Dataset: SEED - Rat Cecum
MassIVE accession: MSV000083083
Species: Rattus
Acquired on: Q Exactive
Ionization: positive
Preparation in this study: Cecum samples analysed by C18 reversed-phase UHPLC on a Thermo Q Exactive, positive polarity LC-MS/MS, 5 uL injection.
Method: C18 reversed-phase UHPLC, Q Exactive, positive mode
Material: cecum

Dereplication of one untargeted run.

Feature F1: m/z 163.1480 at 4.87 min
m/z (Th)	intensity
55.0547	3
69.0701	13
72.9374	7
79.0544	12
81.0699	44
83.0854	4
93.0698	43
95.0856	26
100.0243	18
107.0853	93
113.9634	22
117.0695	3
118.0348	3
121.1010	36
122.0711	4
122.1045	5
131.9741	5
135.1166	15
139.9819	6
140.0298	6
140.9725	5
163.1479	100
Ion formula C12H19+; adduct and structure open.

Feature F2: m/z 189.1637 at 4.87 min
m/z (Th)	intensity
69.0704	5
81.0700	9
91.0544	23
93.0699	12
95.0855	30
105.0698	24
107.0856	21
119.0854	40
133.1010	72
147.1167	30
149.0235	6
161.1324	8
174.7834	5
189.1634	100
Ion formula C14H21+; adduct and structure open.

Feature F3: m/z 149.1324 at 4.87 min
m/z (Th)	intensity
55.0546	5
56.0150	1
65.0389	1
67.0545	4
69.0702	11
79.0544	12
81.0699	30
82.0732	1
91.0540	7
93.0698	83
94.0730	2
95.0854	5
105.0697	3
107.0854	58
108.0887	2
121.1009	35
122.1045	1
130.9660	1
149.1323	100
Fragment formulas: 121.1009 C9H13+, 107.0854 C8H11+, 93.0698 C7H9+, 81.0699 C6H9+. Ion formula C11H17+; adduct and structure open.

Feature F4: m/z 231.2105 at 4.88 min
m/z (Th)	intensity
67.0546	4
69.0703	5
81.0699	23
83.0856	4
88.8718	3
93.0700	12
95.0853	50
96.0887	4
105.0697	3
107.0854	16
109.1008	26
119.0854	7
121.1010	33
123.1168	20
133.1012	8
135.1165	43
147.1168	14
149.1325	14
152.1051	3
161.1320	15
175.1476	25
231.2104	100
Fragment formulas: 135.1165 C10H15+, 121.1010 C9H13+, 95.0853 C7H11+. Ion formula C17H27+; adduct and structure open.

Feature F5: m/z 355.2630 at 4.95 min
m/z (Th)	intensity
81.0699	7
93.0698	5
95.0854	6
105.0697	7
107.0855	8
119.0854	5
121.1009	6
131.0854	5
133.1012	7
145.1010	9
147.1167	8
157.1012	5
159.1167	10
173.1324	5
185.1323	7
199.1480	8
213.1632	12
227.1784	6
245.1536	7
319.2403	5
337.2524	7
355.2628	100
Ion formula C24H35O2+; adduct and structure open. Class: Steroids and steroid derivatives.

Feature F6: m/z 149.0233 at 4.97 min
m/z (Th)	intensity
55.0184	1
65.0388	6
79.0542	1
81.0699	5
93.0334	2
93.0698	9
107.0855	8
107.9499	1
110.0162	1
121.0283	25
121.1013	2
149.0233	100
Ion formula C8H5O3+; adduct and structure open.

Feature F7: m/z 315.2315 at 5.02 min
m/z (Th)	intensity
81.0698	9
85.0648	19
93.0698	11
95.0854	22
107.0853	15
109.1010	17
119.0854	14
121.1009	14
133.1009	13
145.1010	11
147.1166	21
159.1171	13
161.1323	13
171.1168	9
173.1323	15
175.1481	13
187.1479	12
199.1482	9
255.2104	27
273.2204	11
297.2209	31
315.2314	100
Ion formula C21H31O2+; adduct and structure open.

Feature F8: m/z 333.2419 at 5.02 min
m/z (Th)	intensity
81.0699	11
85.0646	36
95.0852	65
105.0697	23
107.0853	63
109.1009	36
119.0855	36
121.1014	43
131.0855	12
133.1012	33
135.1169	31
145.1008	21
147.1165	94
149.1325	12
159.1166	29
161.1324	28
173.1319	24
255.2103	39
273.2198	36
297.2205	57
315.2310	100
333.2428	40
C21H33O3+; most likely C21H32O3 as [M+H]+. No structure assigned.
Chance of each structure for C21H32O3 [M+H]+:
Alfaxalone, CC(=O)C1CCC2C3CCC4CC(O)CCC4(C)C3C(=O)CC12C (24%)
CC(=O)C1CCC2C3CCC4CCC(O)CC4(C)C3C(=O)CC12C (6%)
CC(=O)C1CCC2C3CCC4CCCC(O)C4(C)C3C(=O)CC12C (5%)
CC(=O)C1CCC2C3CCC4CC(O)C(=O)CC4(C)C3CCC12C (5%)
CC(=O)C1CCC2(C)C(CCC3C4CCC(=O)OC4(C)CCC32)C1 (in silico) (3%)
other (57%)

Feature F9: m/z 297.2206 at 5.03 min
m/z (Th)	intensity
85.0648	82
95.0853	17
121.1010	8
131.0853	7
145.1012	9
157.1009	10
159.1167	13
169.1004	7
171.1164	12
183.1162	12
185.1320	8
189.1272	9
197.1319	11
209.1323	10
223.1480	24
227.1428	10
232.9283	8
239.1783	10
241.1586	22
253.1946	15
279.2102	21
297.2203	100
Ion formula C21H29O+; adduct and structure open.

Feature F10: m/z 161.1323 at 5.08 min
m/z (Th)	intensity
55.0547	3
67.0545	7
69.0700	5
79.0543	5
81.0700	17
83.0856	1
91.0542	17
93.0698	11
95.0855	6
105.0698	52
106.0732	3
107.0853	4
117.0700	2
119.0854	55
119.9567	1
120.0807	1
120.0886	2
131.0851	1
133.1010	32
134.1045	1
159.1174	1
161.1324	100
Fragments: 133.1010 C10H13+, 119.0854 C9H11+, 105.0698 C8H9+, 91.0542 C7H7+. Ion formula C12H17+; adduct and structure open.

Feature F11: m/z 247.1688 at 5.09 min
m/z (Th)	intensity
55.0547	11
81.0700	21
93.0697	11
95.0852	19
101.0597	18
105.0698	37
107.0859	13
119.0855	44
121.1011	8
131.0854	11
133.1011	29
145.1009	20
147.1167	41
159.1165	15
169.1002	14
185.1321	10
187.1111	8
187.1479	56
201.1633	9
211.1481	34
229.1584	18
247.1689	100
Fragment formulas: 187.1479 C14H19+, 119.0855 C9H11+. Ion formula C16H23O2+; adduct and structure open.

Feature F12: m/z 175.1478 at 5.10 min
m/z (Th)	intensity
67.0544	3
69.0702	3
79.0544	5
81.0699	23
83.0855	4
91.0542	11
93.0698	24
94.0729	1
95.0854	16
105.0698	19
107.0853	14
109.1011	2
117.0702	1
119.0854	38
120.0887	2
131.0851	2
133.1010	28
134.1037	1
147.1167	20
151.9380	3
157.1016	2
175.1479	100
Ion formula C13H19+; adduct and structure open.

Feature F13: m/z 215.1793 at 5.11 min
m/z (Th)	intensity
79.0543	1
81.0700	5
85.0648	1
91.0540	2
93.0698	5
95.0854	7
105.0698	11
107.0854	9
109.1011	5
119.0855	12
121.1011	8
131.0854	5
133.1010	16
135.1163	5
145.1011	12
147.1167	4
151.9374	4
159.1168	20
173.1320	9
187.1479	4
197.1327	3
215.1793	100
Ion formula C16H23+; adduct and structure open.

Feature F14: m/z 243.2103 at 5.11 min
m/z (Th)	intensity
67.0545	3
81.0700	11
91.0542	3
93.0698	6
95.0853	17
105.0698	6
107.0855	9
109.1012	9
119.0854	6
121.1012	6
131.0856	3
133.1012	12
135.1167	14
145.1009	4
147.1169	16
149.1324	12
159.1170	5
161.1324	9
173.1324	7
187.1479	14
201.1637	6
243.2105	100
Ion formula C18H27+; adduct and structure open.

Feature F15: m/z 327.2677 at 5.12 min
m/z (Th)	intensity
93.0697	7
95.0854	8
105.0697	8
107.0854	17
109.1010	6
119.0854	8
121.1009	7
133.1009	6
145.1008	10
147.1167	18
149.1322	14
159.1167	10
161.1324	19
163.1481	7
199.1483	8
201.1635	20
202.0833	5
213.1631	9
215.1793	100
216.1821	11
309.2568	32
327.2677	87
Ion formula C23H35O+; adduct and structure open.

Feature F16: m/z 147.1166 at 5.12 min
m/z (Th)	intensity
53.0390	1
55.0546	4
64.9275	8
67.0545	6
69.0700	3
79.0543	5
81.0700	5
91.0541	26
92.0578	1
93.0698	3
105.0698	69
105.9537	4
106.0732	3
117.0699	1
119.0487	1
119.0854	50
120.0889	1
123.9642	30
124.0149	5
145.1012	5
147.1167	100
Assigned ions: 119.0854 C9H11+, 105.0698 C8H9+. Ion formula C11H15+; adduct and structure open.

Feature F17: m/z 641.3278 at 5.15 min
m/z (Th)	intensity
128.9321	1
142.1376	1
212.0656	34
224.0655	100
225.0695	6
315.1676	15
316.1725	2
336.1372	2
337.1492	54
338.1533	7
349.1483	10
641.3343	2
No annotation.

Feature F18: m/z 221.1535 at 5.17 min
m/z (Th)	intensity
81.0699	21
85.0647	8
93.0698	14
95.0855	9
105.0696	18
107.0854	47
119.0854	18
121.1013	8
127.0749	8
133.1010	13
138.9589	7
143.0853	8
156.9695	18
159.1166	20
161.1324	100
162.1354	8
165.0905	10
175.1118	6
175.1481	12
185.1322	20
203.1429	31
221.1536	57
Ion formula C14H21O2+; adduct and structure open.

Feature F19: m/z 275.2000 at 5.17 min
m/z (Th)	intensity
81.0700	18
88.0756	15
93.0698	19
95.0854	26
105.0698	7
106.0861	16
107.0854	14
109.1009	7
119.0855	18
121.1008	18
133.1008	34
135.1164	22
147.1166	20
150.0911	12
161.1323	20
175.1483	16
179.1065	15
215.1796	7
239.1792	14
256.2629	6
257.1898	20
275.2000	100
Fragment formulas: 257.1898 C18H25O+, 161.1323 C12H17+, 147.1166 C11H15+, 135.1164 C10H15+, 133.1008 C10H13+, 95.0854 C7H11+. Ion formula C18H27O2+; adduct and structure open.

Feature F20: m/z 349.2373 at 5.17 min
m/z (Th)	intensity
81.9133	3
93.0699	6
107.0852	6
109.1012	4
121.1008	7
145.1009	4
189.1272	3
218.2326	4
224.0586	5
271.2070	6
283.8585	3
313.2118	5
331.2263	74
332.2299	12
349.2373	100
Fragments: 331.2263 C21H31O3+, 145.1009 C11H13+, 121.1008 C9H13+, 109.1012 C8H13+, 107.0852 C8H11+, 93.0699 C7H9+. C21H33O4+; most likely C21H32O4 as [M+H]+. No structure assigned. Class: Prenol lipids.
Chance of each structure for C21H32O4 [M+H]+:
Alfadolone, CC12CC(=O)C3C(CCC4CC(O)CCC43C)C1CCC2C(=O)CO (40%)
CC(=O)C1(O)CCC2C3CCC4CC(O)CCC4(C)C3C(=O)CC21C (6%)
other (54%)

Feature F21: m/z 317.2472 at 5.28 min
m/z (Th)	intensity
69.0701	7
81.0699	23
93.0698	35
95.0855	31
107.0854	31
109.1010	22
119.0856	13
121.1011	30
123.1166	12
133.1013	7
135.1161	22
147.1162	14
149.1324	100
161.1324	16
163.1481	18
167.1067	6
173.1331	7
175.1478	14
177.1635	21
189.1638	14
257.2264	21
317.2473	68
Fragment formulas: 149.1324 C11H17+, 107.0854 C8H11+, 95.0855 C7H11+, 93.0698 C7H9+. Ion formula C21H33O2+; adduct and structure open.

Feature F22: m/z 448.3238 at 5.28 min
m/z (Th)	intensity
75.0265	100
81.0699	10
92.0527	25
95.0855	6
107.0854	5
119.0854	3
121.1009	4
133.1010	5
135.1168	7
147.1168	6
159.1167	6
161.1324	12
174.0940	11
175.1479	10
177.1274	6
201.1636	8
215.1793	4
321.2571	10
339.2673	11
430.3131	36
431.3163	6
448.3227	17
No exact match. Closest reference: Met-HDCA, CSCCC(NC(=O)CCC(C)C1CCC2C3CC(O)C4CC(O)CCC4(C)C3CCC12C)C(=O)O ([M+H-H2O]+ 506.3299), shifted by -58.0055 (-C2H2O2). That gives C27H46NO2S+. The scaffold is a hypothesis.

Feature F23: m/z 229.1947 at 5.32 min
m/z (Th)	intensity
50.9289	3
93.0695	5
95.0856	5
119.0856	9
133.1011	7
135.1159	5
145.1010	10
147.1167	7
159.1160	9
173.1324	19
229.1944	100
Ion formula C17H25+; adduct and structure open.

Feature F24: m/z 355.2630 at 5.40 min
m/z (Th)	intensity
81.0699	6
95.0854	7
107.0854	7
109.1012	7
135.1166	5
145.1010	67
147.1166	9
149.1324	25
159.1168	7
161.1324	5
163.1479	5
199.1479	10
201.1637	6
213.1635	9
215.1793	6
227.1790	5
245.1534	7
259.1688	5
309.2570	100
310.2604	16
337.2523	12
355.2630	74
Ion formula C24H35O2+; adduct and structure open.

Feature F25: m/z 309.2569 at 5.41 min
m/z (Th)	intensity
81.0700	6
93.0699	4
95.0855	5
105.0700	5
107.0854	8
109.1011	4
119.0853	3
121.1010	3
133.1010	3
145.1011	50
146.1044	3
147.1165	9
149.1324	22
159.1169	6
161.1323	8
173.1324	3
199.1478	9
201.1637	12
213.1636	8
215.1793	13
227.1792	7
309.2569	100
Ion formula C23H33+; adduct and structure open. May be an in-source fragment.
